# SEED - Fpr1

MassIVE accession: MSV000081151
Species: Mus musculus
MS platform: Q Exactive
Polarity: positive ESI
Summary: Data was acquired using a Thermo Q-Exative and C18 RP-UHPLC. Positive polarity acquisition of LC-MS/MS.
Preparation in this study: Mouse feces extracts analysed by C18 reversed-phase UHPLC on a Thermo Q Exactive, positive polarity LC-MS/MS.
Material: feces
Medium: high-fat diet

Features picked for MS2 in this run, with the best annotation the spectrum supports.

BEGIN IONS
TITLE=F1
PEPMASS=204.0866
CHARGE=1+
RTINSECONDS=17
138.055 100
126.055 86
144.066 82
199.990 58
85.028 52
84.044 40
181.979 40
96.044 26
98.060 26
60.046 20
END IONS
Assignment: The ion is C8H14NO5+. May be an in-source fragment.
Peak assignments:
144.066 = C6H10NO3+ (loss of C2H4O2)
138.055 = C7H8NO2+ (loss of CH6O3)
126.055 = C6H8NO2+ (loss of C2H6O3)
98.060 = C5H8NO+
96.044 = C5H6NO+
85.028 = C4H5O2+
84.044 = C4H6NO+

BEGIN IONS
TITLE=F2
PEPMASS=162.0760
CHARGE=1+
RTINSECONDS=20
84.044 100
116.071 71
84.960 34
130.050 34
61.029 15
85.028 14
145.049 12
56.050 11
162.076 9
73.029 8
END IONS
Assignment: Likely formula C6H11NO4 ([M+H]+, ion C6H12NO4+).
Peak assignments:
162.076 = C6H12NO4+ precursor
145.049 = C6H9O4+ (loss of NH3)
130.050 = C5H8NO3+ (loss of CH4O)
116.071 = C5H10NO2+ (loss of CH2O2)
85.028 = C4H5O2+ (loss of C2H7NO2)
84.044 = C4H6NO+ (loss of C2H6O3)
73.029 = C3H5O2+ (loss of C3H7NO2)
61.029 = C2H5O2+
56.050 = C3H6N+
Ranked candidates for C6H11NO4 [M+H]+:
Glutamic acid gamma methyl ester, COC(=O)CCC(N)C(=O)O: 13%
Aminoadipate, NC(CCCC(=O)O)C(=O)O: 5%
not listed: 82%

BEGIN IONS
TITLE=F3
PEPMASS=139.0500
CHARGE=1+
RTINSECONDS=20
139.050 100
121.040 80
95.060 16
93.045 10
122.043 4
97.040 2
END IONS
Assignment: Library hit: Urocanic acid; C6H6N2O2; [M+H]+; O=C(O)C=Cc1cnc[nH]1. Compound class: Azoles.
Peak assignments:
139.050 = C6H7N2O2+ precursor
121.040 = C6H5N2O+ (loss of H2O)
97.040 = C4H5N2O+ (loss of C2H2O)
95.060 = C5H7N2+ (loss of CO2)
93.045 = C5H5N2+ (loss of CH2O2)

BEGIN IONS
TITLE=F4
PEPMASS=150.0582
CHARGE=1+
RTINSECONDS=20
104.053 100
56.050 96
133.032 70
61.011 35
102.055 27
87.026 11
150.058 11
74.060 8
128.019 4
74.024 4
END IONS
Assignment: Level 2: Methionine | C5H11NO2S | [M+H]+ | CSCCC(N)C(=O)O No standard was run, so an isomer is possible. Class: Organic acids and derivatives / Carboxylic acids and derivatives.
Peak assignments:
150.058 = C5H12NO2S+ precursor
133.032 = C5H9O2S+ (loss of NH3)
104.053 = C4H10NS+ (loss of CH2O2)
102.055 = C4H8NO2+ (loss of CH4S)
87.026 = C4H7S+ (loss of CH5NO2)
74.060 = C3H8NO+ (loss of C2H4OS)
74.024 = C2H4NO2+ (loss of C3H8S)
61.011 = C2H5S+ (loss of C3H7NO2)
56.050 = C3H6N+ (loss of C2H6O2S)

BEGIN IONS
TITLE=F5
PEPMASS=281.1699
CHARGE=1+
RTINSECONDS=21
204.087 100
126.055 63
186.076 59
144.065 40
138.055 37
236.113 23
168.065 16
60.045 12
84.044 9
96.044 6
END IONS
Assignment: Likely formula C11H21NO6 ([M+NH4]+, ion C11H25N2O6+).
Peak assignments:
236.113 = C9H18NO6+ (loss of C2H7N)
204.087 = C8H14NO5+ (loss of C3H11NO)
186.076 = C8H12NO4+ (loss of C3H13NO2)
168.065 = C8H10NO3+
144.065 = C6H10NO3+
138.055 = C7H8NO2+
126.055 = C6H8NO2+
96.044 = C5H6NO+
84.044 = C4H6NO+
60.045 = C2H6NO+
Ranked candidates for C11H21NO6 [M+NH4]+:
CC(=O)NC1C(OC(C)C)OC(CO)C(O)C1O: 41%
CCCOC1OC(CO)C(O)C(O)C1NC(C)=O: 26%
not listed: 33%

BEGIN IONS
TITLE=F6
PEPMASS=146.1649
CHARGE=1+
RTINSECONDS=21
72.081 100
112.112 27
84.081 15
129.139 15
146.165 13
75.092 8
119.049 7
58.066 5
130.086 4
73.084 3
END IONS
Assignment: [M+H]+ of spermidine (C7H19N3); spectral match. NCCCCNCCCN.
Peak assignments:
146.165 = C7H20N3+ precursor
129.139 = C7H17N2+ (loss of NH3)
75.092 = C3H11N2+ (loss of C4H9N)
72.081 = C4H10N+ (loss of C3H10N2)
58.066 = C3H8N+ (loss of C4H12N2)

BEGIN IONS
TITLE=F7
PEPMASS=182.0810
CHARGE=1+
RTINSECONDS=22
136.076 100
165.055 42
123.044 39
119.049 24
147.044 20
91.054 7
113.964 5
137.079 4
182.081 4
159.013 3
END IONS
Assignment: Level 2: Tyrosine | C9H11NO3 | [M+H]+ | NC(Cc1ccc(O)cc1)C(=O)O A positional isomer or stereoisomer could give the same spectrum.
Peak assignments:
182.081 = C9H12NO3+ precursor
165.055 = C9H9O3+ (loss of NH3)
147.044 = C9H7O2+ (loss of H2O + NH3)
136.076 = C8H10NO+ (loss of CH2O2)
123.044 = C7H7O2+ (loss of C2H5NO)
119.049 = C8H7O+ (loss of CH5NO2)
91.054 = C7H7+ (loss of C2H5NO3)

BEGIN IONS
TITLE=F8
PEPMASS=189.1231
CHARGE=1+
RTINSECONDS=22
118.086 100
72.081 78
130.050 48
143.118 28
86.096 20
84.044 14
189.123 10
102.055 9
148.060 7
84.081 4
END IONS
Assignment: Likely formula C8H16N2O3 ([M+H]+, ion C8H17N2O3+). Class: Carboxylic acids and derivatives.
Peak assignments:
189.123 = C8H17N2O3+ precursor
143.118 = C7H15N2O+ (loss of CH2O2)
130.050 = C5H8NO3+ (loss of C3H9N)
118.086 = C5H12NO2+ (loss of C3H5NO)
102.055 = C4H8NO2+ (loss of C4H9NO)
86.096 = C5H12N+
84.081 = C5H10N+
84.044 = C4H6NO+
72.081 = C4H10N+
Ranked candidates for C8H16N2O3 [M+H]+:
Ala-Val, CC(N)C(=O)NC(C(=O)O)C(C)C: 15%
2-(3-aminopropanoylamino)-3-methylbutanoic acid, CC(C)C(NC(=O)CCN)C(=O)O: 4%
not listed: 81%

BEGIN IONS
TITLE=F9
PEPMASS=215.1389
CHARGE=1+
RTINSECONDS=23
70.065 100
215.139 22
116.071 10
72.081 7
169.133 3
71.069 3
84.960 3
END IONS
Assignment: Level 2: H-Pro-Val-OH | C10H18N2O3 | [M+H]+ | CC(C)C(NC(=O)C1CCCN1)C(=O)O.
Peak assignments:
215.139 = C10H19N2O3+ precursor
169.133 = C9H17N2O+ (loss of CH2O2)
116.071 = C5H10NO2+ (loss of C5H9NO)
72.081 = C4H10N+ valine immonium
70.065 = C4H8N+ pyrrolinium (proline/pyrrolidine immonium)

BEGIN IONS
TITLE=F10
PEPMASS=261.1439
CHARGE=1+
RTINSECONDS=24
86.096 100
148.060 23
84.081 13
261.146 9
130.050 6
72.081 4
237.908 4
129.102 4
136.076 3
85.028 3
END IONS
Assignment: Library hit: Leu-Glu; C11H20N2O5; [M+H]+; CC(C)CC(N)C(=O)NC(CCC(=O)O)C(=O)O. No standard was run, so an isomer is possible.
Peak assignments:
261.146 = C11H21N2O5+ precursor
148.060 = C5H10NO4+
136.076 = C8H10NO+
130.050 = C5H8NO3+
129.102 = C6H13N2O+
86.096 = C5H12N+
85.028 = C4H5O2+
84.081 = C5H10N+
72.081 = C4H10N+

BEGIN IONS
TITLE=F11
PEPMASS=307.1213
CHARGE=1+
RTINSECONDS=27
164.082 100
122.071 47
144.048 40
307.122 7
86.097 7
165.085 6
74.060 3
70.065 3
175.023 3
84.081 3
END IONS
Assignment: Likely formula C14H19N4O2S ([M]+, ion C14H19N4O2S+).
Peak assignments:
307.122 = C14H19N4O2S+ precursor
164.082 = C8H10N3O+
144.048 = C6H10NOS+
122.071 = C6H8N3+
86.097 = C5H12N+
Ranked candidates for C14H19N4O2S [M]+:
CC(=O)Nc1nc(C)ncc1C[n+]1csc(CCO)c1C (in silico): 20%
CC(=O)OCCc1sc[n+](Cc2cnc(C)nc2N)c1C: 9%
CC(=O)Nc1ccc(C[n+]2csc(CCO)c2C)c(N)n1: 3%
not listed: 68%

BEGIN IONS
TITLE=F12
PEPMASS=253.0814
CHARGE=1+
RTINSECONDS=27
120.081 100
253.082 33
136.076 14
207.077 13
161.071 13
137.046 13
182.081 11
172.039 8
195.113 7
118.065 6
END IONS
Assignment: Likely formula C11H12N2O5 ([M+H]+, ion C11H13N2O5+). Class: Carboxylic acids and derivatives.
Peak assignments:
253.082 = C11H13N2O5+ precursor
207.077 = C10H11N2O3+ (loss of CH2O2)
182.081 = C9H12NO3+ (loss of C2HNO2)
172.039 = C10H6NO2+ (loss of CH7NO3)
161.071 = C9H9N2O+ (loss of C2H4O4)
136.076 = C8H10NO+
120.081 = C8H10N+
118.065 = C8H8N+
Ranked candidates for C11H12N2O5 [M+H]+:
NC(=O)C(=O)NC(Cc1ccc(O)cc1)C(=O)O (in silico): 11%
not listed: 89%

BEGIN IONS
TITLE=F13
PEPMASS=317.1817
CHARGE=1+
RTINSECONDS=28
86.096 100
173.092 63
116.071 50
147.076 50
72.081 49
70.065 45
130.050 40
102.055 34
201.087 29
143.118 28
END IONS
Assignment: Likely formula C13H24N4O5 ([M+H]+, ion C13H25N4O5+).
Peak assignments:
201.087 = C8H13N2O4+
173.092 = C7H13N2O3+
147.076 = C5H11N2O3+
143.118 = C7H15N2O+
130.050 = C5H8NO3+
116.071 = C5H10NO2+
102.055 = C4H8NO2+
86.096 = C5H12N+
72.081 = C4H10N+
70.065 = C4H8N+

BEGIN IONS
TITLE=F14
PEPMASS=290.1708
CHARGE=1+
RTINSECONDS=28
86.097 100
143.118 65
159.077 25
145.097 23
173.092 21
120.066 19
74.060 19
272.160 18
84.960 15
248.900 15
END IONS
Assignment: Likely formula C12H23N3O5 ([M+H]+, ion C12H24N3O5+).
Peak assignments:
272.160 = C12H22N3O4+ (loss of H2O)
173.092 = C7H13N2O3+
159.077 = C6H11N2O3+
145.097 = C6H13N2O2+
143.118 = C7H15N2O+
120.066 = C4H10NO3+
86.097 = C5H12N+
74.060 = C3H8NO+
Ranked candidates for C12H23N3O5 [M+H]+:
Gly-Ile-Thr, CCC(C)C(NC(=O)CN)C(=O)NC(C(=O)O)C(C)O: 23%
Gly-Leu-Thr, CC(C)CC(NC(=O)CN)C(=O)NC(C(=O)O)C(C)O: 5%
not listed: 72%

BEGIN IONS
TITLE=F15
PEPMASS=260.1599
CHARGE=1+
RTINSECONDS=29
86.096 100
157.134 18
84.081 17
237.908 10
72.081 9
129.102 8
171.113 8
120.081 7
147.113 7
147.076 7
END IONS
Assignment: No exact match. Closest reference: Leu-Glu, CC(C)CC(N)C(=O)NC(CCC(=O)O)C(=O)O ([M+H]+ 261.1445), shifted by -0.9840 (+HN -O). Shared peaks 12, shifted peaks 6. Formula C11H21N3O4, [M+H]+. The scaffold is a hypothesis.
Peak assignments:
171.113 = C8H15N2O2+ (loss of C3H7NO2)
147.113 = C6H15N2O2+
147.076 = C5H11N2O3+
129.102 = C6H13N2O+
86.096 = C5H12N+
84.081 = C5H10N+
72.081 = C4H10N+

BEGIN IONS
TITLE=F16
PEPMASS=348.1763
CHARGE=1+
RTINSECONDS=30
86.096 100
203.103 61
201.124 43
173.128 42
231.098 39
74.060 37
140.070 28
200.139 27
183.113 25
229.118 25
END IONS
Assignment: Likely formula C14H25N3O7 ([M+H]+, ion C14H26N3O7+). Class: Polypeptides.
Peak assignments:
231.098 = C9H15N2O5+
229.118 = C10H17N2O4+
203.103 = C8H15N2O4+
201.124 = C9H17N2O3+
200.139 = C9H18N3O2+
183.113 = C9H15N2O2+
173.128 = C8H17N2O2+
140.070 = C7H10NO2+
86.096 = C5H12N+
74.060 = C3H8NO+
Ranked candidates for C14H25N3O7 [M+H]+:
Leu-Ser-Glu, CC(C)CC(N)C(=O)NC(CO)C(=O)NC(CCC(=O)O)C(=O)O: 14%
not listed: 86%

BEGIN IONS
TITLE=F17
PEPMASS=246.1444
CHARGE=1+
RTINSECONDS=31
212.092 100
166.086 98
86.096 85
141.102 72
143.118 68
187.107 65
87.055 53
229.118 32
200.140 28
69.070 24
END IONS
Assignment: Level 3: related to the [M+H]+ ion of aspartylleucine, CC(C)CC(NC(=O)C(N)CC(=O)O)C(=O)O, with +HN -O (-0.9840 Da). 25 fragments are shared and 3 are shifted. Formula C10H19N3O4, [M+H]+. The link is tentative.
Peak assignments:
229.118 = C10H17N2O4+ (loss of NH3)
200.140 = C9H18N3O2+ (loss of CH2O2)
187.107 = C8H15N2O3+ (loss of C2H5NO)
166.086 = C9H12NO2+ (loss of CH8N2O2)
143.118 = C7H15N2O+
141.102 = C7H13N2O+
87.055 = C3H7N2O+
86.096 = C5H12N+
69.070 = C5H9+

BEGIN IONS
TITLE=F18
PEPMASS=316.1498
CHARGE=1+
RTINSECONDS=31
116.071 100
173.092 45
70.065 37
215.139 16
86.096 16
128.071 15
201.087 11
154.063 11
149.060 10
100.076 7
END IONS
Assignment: Likely formula C13H21N3O6 ([M+H]+, ion C13H22N3O6+).
Peak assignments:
215.139 = C10H19N2O3+
201.087 = C8H13N2O4+
173.092 = C7H13N2O3+
149.060 = C9H9O2+
128.071 = C6H10NO2+
116.071 = C5H10NO2+
100.076 = C5H10NO+
86.096 = C5H12N+
70.065 = C4H8N+

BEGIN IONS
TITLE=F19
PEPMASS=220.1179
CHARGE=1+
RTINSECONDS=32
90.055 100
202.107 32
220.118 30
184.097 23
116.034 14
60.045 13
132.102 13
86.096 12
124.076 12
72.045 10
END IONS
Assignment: Putatively pantothenic acid (C9H17NO5, [M+H]+): CC(C)(CO)C(O)C(=O)NCCC(=O)O.
Peak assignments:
220.118 = C9H18NO5+ precursor
202.107 = C9H16NO4+ (loss of H2O)
184.097 = C9H14NO3+ (loss of 2 H2O)
124.076 = C7H10NO+ (loss of C2H8O4)
116.034 = C4H6NO3+
90.055 = C3H8NO2+
86.096 = C5H12N+
72.045 = C3H6NO+

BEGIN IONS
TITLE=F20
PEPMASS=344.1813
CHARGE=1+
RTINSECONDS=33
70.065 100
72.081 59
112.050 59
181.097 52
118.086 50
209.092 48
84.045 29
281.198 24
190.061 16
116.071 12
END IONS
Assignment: Likely formula C15H25N3O6 ([M+H]+, ion C15H26N3O6+).
Peak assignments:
209.092 = C10H13N2O3+
181.097 = C9H13N2O2+
118.086 = C5H12NO2+
116.071 = C5H10NO2+
112.050 = C4H6N3O+
84.045 = C4H6NO+
72.081 = C4H10N+
70.065 = C4H8N+
Ranked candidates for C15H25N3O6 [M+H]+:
Glu-Pro-Val, CC(C)C(NC(=O)C1CCCN1C(=O)C(N)CCC(=O)O)C(=O)O: 25%
Glu-Val-Pro, CC(C)C(NC(=O)C(N)CCC(=O)O)C(=O)N1CCCC1C(=O)O: 12%
not listed: 63%

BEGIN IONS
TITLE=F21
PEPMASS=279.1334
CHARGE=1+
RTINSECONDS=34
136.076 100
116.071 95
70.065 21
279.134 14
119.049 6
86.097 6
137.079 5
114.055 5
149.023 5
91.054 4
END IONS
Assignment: [M+H]+, C14H18N2O4, NC(Cc1ccc(O)cc1)C(=O)N1CCCC1C(=O)O, tyrosyl-proline [level 2] No standard was run, so an isomer is possible. Compound class: Organic acids and derivatives > Carboxylic acids and derivatives.
Peak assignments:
279.134 = C14H19N2O4+ precursor
149.023 = C8H5O3+
136.076 = C8H10NO+ tyrosine immonium
119.049 = C8H7O+
116.071 = C5H10NO2+
114.055 = C5H8NO2+
91.054 = C7H7+ benzyl/tropylium
86.097 = C5H12N+
70.065 = C4H8N+ pyrrolinium (proline/pyrrolidine immonium)

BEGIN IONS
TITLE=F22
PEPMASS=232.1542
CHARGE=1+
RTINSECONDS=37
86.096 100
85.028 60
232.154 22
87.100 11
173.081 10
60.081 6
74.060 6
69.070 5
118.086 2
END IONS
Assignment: CAR 4:0, C11H21NO4, [M+H]+; acylcarnitine by its class-specific fragments. The spectrum gives chain length, not branching or attachment site.
Peak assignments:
232.154 = C11H22NO4+ precursor
173.081 = C8H13O4+ (loss of C3H9N)
86.096 = C5H12N+
85.028 = C4H5O2+
74.060 = C3H8NO+
69.070 = C5H9+
60.081 = C3H10N+

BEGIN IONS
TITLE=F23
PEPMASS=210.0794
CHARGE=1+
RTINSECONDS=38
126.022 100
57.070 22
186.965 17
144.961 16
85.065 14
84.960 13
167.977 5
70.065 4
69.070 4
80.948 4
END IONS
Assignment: Likely formula C7H15NO4S ([M+H]+, ion C7H16NO4S+). Class: Fatty Acyls.
Peak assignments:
126.022 = C2H8NO3S+ (loss of C5H8O)
85.065 = C5H9O+
70.065 = C4H8N+
57.070 = C4H9+
Ranked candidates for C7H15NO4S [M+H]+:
CC(C)CC(=O)NCCS(=O)(=O)O (in silico): 10%
Tau-C5:0, CCCCC(=O)NCCS(=O)(=O)O (in silico): 7%
not listed: 83%

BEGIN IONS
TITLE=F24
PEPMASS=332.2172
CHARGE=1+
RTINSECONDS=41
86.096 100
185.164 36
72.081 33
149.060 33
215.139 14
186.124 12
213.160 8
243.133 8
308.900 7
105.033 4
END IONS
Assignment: Likely formula C15H29N3O5 ([M+H]+, ion C15H30N3O5+).
Peak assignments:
243.133 = C11H19N2O4+ (loss of C4H11NO)
215.139 = C10H19N2O3+
213.160 = C11H21N2O2+
186.124 = C8H16N3O2+
185.164 = C10H21N2O+
149.060 = C9H9O2+
105.033 = C7H5O+
86.096 = C5H12N+
72.081 = C4H10N+

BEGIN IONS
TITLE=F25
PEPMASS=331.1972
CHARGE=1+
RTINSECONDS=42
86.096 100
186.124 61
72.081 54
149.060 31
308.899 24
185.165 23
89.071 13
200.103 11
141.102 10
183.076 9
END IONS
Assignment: Likely formula C14H26N4O5 ([M+H]+, ion C14H27N4O5+).
Peak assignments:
200.103 = C8H14N3O3+
186.124 = C8H16N3O2+
185.165 = C10H21N2O+
183.076 = C8H11N2O3+
149.060 = C9H9O2+
141.102 = C7H13N2O+
89.071 = C3H9N2O+
86.096 = C5H12N+
72.081 = C4H10N+

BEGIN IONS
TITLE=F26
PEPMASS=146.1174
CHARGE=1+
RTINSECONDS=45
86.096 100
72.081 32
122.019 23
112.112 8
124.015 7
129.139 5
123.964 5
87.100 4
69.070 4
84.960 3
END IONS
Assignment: The ion is C7H16NO2+. Class: Carboxylic acids and derivatives.
Peak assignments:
86.096 = C5H12N+ (loss of C2H4O2)
72.081 = C4H10N+ (loss of C3H6O2)

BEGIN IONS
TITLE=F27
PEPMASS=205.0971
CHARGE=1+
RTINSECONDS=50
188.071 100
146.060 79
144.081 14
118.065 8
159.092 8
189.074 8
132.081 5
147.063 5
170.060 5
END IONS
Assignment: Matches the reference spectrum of Tryptophan. Formula C11H12N2O2, ion [M+H]+, structure NC(Cc1c[nH]c2ccccc12)C(=O)O. Alternative with the same formula: O=C(O)CNCc1c[nH]c2ccccc12. Compound class: Organoheterocyclic compounds / Indoles and derivatives.
Peak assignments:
188.071 = C11H10NO2+ (loss of NH3)
170.060 = C11H8NO+ (loss of H2O + NH3)
159.092 = C10H11N2+ (loss of CH2O2)
146.060 = C9H8NO+ (loss of C2H5NO)
144.081 = C10H10N+ (loss of CH3NO2)
132.081 = C9H10N+ (loss of C2H3NO2)
118.065 = C8H8N+ (loss of C3H5NO2)

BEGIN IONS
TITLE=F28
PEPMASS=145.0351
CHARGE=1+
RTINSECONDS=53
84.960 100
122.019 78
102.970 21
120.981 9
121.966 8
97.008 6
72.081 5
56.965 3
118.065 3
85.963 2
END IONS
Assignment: Unassigned.

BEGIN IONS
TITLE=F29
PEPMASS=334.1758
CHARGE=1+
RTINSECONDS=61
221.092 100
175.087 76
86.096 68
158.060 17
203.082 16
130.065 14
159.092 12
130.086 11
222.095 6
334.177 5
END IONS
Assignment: Likely formula C17H23N3O4 ([M+H]+, ion C17H24N3O4+). Class: Carboxylic acids and derivatives.
Peak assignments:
334.177 = C17H24N3O4+ precursor
221.092 = C11H13N2O3+
203.082 = C11H11N2O2+
175.087 = C10H11N2O+
159.092 = C10H11N2+
158.060 = C10H8NO+
130.086 = C6H12NO2+
130.065 = C9H8N+
86.096 = C5H12N+
Ranked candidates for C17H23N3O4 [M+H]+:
CC(C)CC(N)C(=O)NC(CC1C(=O)Nc2ccccc21)C(=O)O (in silico): 11%
not listed: 89%

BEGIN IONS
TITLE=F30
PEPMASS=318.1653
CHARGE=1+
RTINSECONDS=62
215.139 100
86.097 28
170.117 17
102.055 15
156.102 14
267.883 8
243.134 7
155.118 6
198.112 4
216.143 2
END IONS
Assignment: Likely formula C13H23N3O6 ([M+H]+, ion C13H24N3O6+).
Peak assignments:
243.134 = C11H19N2O4+ (loss of C2H5NO2)
215.139 = C10H19N2O3+
170.117 = C9H16NO2+
156.102 = C8H14NO2+
155.118 = C8H15N2O+
102.055 = C4H8NO2+
86.097 = C5H12N+

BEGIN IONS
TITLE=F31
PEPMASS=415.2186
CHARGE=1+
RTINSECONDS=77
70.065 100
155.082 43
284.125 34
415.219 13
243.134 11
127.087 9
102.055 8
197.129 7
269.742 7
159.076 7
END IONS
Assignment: Likely formula C18H30N4O7 ([M+H]+, ion C18H31N4O7+).
Peak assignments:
415.219 = C18H31N4O7+ precursor
284.125 = C12H18N3O5+
243.134 = C11H19N2O4+
197.129 = C10H17N2O2+
159.076 = C6H11N2O3+
155.082 = C7H11N2O2+
127.087 = C6H11N2O+
102.055 = C4H8NO2+
70.065 = C4H8N+
Ranked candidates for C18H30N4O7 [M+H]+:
CC(C)CC(NC(=O)C(CCC(=O)O)NC(=O)CNC(=O)C1CCCN1)C(=O)O (in silico): 11%
CCC(C)C(NC(=O)C(CCC(=O)O)NC(=O)CNC(=O)C1CCCN1)C(=O)O (in silico): 8%
not listed: 81%

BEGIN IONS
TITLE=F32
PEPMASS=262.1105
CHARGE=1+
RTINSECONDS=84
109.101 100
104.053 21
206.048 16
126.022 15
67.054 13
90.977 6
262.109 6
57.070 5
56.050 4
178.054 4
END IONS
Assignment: The ion is C11H20NO4S+.
Peak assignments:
262.109 = C11H20NO4S+ precursor
206.048 = C7H12NO4S+ (loss of C4H8)
126.022 = C2H8NO3S+
109.101 = C8H13+
104.053 = C4H10NS+
67.054 = C5H7+
57.070 = C4H9+
56.050 = C3H6N+

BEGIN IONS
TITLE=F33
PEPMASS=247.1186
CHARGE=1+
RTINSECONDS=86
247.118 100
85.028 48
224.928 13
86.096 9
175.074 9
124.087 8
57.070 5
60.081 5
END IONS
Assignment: Level 4: C12H15N4O2+.
Peak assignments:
247.118 = C12H15N4O2+ precursor
175.074 = C9H9N3O+•
124.087 = C6H10N3+
85.028 = C4H5O2+
60.081 = C3H10N+
57.070 = C4H9+

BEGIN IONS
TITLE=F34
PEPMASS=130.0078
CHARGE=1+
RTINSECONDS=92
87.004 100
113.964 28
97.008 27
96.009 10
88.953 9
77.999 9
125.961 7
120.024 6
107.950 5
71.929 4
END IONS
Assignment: Not annotated.

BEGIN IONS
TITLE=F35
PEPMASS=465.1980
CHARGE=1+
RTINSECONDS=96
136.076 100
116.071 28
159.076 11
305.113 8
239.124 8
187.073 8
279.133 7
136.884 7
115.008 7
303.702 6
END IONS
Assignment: Likely formula C21H28N4O8 ([M+H]+, ion C21H29N4O8+).
Peak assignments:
305.113 = C15H17N2O5+
279.133 = C14H19N2O4+
239.124 = C8H19N2O6+
159.076 = C6H11N2O3+
136.076 = C8H10NO+
116.071 = C5H10NO2+

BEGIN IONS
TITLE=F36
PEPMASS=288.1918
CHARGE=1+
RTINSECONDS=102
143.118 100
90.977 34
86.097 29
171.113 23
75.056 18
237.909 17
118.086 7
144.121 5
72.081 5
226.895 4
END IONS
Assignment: Likely formula C13H25N3O4 ([M+H]+, ion C13H26N3O4+).
Peak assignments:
171.113 = C8H15N2O2+
143.118 = C7H15N2O+
118.086 = C5H12NO2+
86.097 = C5H12N+
75.056 = C2H7N2O+
72.081 = C4H10N+
Ranked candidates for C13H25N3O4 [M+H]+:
Gly-Ile-Val, CCC(C)C(NC(=O)CN)C(=O)NC(C(=O)O)C(C)C: 21%
Gly-Leu-Val, CC(C)CC(NC(=O)CN)C(=O)NC(C(=O)O)C(C)C: 10%
not listed: 69%

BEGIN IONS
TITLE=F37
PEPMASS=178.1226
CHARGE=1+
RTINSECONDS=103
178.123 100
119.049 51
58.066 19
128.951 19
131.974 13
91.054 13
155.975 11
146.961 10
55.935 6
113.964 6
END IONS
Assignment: The ion is C11H16NO+.
Peak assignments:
178.123 = C11H16NO+ precursor
119.049 = C8H7O+ (loss of C3H9N)
91.054 = C7H7+ (loss of C4H9NO)
58.066 = C3H8N+
Ranked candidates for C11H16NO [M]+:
(2-formylphenyl)methyl-trimethylazanium, C[N+](C)(C)Cc1ccccc1C=O: 30%
(3-formylphenyl)methyl-trimethylazanium, C[N+](C)(C)Cc1cccc(C=O)c1: 27%
trimethyl(phenacyl)azanium, C[N+](C)(C)CC(=O)c1ccccc1: 10%
(4-formylphenyl)methyl-trimethylazanium, C[N+](C)(C)Cc1ccc(C=O)cc1: 8%
not listed: 25%

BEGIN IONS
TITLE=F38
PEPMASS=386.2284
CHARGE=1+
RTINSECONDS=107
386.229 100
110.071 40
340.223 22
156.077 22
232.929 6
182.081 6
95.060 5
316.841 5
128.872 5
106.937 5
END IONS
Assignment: Tentative composition C18H32N3O6+.
Peak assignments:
386.229 = C18H32N3O6+ precursor
340.223 = C17H30N3O4+ (loss of CH2O2)
182.081 = C9H12NO3+
156.077 = C6H10N3O2+
110.071 = C5H8N3+
95.060 = C5H7N2+
